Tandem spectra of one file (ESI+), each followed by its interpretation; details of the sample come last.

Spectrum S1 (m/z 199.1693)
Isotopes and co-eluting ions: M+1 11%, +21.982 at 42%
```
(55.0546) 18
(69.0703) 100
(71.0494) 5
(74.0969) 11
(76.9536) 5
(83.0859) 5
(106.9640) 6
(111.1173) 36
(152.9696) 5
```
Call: Assigned ions: 111.1173 C8H15+, 83.0859 C6H11+, 71.0494 C4H7O+, 69.0703 C5H9+, 55.0546 C4H7+. Composition C12H23O2+; not identified further. Estimated probability 1.00. Retention 7.9 min. Collision energy 35.

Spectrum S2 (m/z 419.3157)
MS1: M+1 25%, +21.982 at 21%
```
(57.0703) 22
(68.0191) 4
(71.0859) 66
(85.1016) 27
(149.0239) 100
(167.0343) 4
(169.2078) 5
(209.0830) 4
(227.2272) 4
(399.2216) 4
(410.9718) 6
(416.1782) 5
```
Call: Fragment formulas: 149.0239 C8H5O3+, 85.1016 C6H13+, 71.0859 C5H11+. Formula C26H42O4 ([M+H]+), rings plus double bonds: 6. No structure assigned. Retention 7.9 min. Collision energy 35.

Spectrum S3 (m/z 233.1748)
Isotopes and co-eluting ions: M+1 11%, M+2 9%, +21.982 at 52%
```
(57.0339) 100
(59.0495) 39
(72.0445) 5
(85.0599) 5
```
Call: Fragments: 59.0495 C3H7O+, 57.0339 C3H5O+. Composition C12H25O4+; not identified further. Estimated probability 0.96. Retention 8.0 min. Collision energy 35.
Structure candidates, most likely first: Tetrapropylene glycol, CC(O)COC(C)COC(C)COC(C)CO as [M+H-H2O]+ (5%); 3-[3-(3-prop-2-enoxypropoxy)propoxy]propan-1-ol, C=CCOCCCOCCCOCCCO as [M+H]+ (4%); CC=COC(C)COCC(C)OCC(C)O as [M+H]+ (in silico) (3%); none of these (88%)

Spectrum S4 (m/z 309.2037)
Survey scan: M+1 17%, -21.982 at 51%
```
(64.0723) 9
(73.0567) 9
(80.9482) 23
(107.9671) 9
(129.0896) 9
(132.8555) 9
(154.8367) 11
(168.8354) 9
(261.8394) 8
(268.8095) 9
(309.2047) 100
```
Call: Not annotated. Retention 8.0 min. Collision energy 35.

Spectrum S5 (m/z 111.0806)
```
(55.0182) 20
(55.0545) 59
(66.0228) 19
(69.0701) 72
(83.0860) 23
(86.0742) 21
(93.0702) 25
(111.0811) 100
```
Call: Peaks explained: 69.0701 C5H9+, 55.0545 C4H7+. Composition C7H11O+; not identified further. Estimated probability 1.00. Retention 8.0 min. Collision energy 35.
Structure candidates for C7H12O2 [M+H-H2O]+, most likely first: 2-heptenoic acid, CCCCC=CC(=O)O (13%); 5-propyloxolan-2-one, CCCC1CCC(=O)O1 (6%); none of these (81%)

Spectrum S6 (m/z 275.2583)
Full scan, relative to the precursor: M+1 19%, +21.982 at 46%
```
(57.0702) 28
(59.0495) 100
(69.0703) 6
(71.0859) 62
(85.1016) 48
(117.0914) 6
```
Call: Fragment formulas: 85.1016 C6H13+, 71.0859 C5H11+, 59.0495 C3H7O+. Ion C16H35O3+, likely [M+H]+ of C16H34O3; structure open. Estimated probability 0.99. Retention 8.0 min. Collision energy 35.
Structure candidates for C16H34O3 [M+H]+, most likely first: 1-(1-decoxypropan-2-yloxy)propan-2-ol, CCCCCCCCCCOCC(C)OCC(C)O (11%); CC(C)CCCC(C)CCOCC(C)OCC(C)O (in silico) (8%); none of these (81%)

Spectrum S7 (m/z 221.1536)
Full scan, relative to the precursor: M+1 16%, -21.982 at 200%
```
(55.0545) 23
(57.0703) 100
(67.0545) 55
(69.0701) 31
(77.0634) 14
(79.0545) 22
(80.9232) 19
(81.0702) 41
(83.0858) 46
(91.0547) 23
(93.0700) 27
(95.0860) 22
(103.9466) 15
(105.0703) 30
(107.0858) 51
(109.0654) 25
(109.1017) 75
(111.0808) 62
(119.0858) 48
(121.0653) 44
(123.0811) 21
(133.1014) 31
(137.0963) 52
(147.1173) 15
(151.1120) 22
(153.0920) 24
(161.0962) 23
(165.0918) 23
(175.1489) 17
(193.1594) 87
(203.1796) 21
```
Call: Fragment formulas: 193.1594 C13H21O+, 109.1017 C8H13+, 57.0703 C4H9+. Composition C14H21O2+; not identified further. Estimated probability 1.00. Retention 8.0 min. Collision energy 35.

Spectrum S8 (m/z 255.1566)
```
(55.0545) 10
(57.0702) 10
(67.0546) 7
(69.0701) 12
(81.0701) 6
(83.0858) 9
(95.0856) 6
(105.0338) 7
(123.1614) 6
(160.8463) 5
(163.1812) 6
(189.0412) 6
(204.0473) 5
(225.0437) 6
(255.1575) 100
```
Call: Composition C12H24NaO4+; not identified further. Another ion of the same compound would help confirm this. Estimated probability 0.96. Retention 8.0 min. Collision energy 35.

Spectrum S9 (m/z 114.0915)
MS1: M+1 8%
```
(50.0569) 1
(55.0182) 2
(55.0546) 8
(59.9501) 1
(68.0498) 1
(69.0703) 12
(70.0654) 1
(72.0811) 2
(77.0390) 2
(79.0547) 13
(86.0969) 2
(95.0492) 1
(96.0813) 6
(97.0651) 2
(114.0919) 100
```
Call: Fragment formulas: 79.0547 C6H7+, 69.0703 C5H9+, 55.0546 C4H7+. Composition C6H12NO+; not identified further. Estimated probability 1.00. Retention 8.0 min. Collision energy 35.

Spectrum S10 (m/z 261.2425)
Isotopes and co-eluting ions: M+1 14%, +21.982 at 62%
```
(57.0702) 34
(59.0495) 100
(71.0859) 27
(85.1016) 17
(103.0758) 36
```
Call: Fragment formulas: 103.0758 C5H11O2+, 85.1016 C6H13+, 71.0859 C5H11+, 59.0495 C3H7O+, 57.0702 C4H9+. Ion C15H33O3+, likely [M+H]+ of C15H32O3; structure open. Likely class: Organooxygen compounds. Estimated probability 0.97. Retention 8.0 min. Collision energy 35.
Structure candidates for C15H32O3 [M+H]+, most likely first: 1-[2-(2-methoxyethoxy)ethoxy]decane, CCCCCCCCCCOCCOCCOC (45%); none of these (55%)

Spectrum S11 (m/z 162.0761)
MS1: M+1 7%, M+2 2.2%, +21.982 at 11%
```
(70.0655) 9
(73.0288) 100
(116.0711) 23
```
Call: Main product ions: 116.0711 C5H10NO2+, 73.0288 C3H5O2+, 70.0655 C4H8N+. Composition C6H12NO4+; not identified further. Estimated probability 0.99. Retention 8.0 min. Collision energy 35.

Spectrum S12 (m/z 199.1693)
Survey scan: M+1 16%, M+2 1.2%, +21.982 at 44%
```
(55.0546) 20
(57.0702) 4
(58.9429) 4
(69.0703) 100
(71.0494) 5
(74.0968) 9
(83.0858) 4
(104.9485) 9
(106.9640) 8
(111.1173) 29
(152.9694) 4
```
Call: Assigned ions: 111.1173 C8H15+, 69.0703 C5H9+. Composition C12H23O2+; not identified further. Estimated probability 1.00. Retention 8.0 min. Collision energy 35.

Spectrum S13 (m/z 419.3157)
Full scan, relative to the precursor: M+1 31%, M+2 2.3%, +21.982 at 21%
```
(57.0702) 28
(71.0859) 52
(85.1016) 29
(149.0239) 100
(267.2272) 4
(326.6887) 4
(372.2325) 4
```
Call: Peaks explained: 149.0239 C8H5O3+, 85.1016 C6H13+, 71.0859 C5H11+, 57.0702 C4H9+. C26H43O4+ fits the precursor and fragments; [M+H]+ of C26H42O4. Structure not assigned. Retention 8.0 min. Collision energy 35.

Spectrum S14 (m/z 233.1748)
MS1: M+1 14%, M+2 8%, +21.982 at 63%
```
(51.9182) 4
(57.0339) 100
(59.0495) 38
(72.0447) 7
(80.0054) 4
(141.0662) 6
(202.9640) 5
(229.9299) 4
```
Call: Fragments: 59.0495 C3H7O+, 57.0339 C3H5O+. Composition C12H25O4+; not identified further. Estimated probability 0.98. Retention 8.1 min. Collision energy 35.
Structure candidates, most likely first: C=CCOCC(C)OCC(C)OCC(C)O as [M+H]+ (5%); Tetrapropylene glycol, CC(O)COC(C)COC(C)COC(C)CO as [M+H-H2O]+ (5%); none of these (90%)

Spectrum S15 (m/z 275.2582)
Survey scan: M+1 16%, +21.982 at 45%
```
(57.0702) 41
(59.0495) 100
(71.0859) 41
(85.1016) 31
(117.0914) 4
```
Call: Peaks explained: 85.1016 C6H13+, 71.0859 C5H11+, 59.0495 C3H7O+, 57.0702 C4H9+. Ion C16H35O3+, likely [M+H]+ of C16H34O3; structure open. Estimated probability 0.99. Retention 8.1 min. Collision energy 35.
Structure candidates for C16H34O3 [M+H]+, most likely first: 1-(1-decoxypropan-2-yloxy)propan-2-ol, CCCCCCCCCCOCC(C)OCC(C)O (11%); CC(C)CCCC(C)CCOCC(C)OCC(C)O (in silico) (8%); none of these (81%)

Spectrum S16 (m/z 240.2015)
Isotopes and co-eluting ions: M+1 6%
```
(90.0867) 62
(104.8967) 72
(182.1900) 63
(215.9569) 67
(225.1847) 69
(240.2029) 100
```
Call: No confident match or formula. Retention 8.1 min. Collision energy 35.

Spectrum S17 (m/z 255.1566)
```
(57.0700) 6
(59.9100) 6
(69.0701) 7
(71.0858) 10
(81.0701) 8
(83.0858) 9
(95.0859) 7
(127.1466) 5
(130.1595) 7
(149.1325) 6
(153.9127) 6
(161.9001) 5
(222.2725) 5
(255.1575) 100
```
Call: Composition C12H24NaO4+; not identified further. Another ion of the same compound would help confirm this. Estimated probability 0.96. Retention 8.1 min. Collision energy 35.

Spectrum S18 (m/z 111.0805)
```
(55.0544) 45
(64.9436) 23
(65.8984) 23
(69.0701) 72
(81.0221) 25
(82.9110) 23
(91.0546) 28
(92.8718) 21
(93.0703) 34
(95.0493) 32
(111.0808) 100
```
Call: Composition C7H11O+; not identified further. Estimated probability 0.97. Retention 8.1 min. Collision energy 35.
Structure candidates for C7H10O [M+H]+, most likely first: 1-(2-methyl-3-methylidenecyclopropyl)ethanone, C=C1C(C)C1C(C)=O (17%); 4-methylidenehex-5-en-2-one, C=CC(=C)CC(C)=O (10%); 3-ethenylpent-4-en-2-one, C=CC(C=C)C(C)=O (6%); none of these (67%)

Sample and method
Organism: Vibrio cholerae
Acquired on: Thermo Fusion Orbitrap
Strain: N16961 background
Material: bacterial cells
Method: rp pos
Sample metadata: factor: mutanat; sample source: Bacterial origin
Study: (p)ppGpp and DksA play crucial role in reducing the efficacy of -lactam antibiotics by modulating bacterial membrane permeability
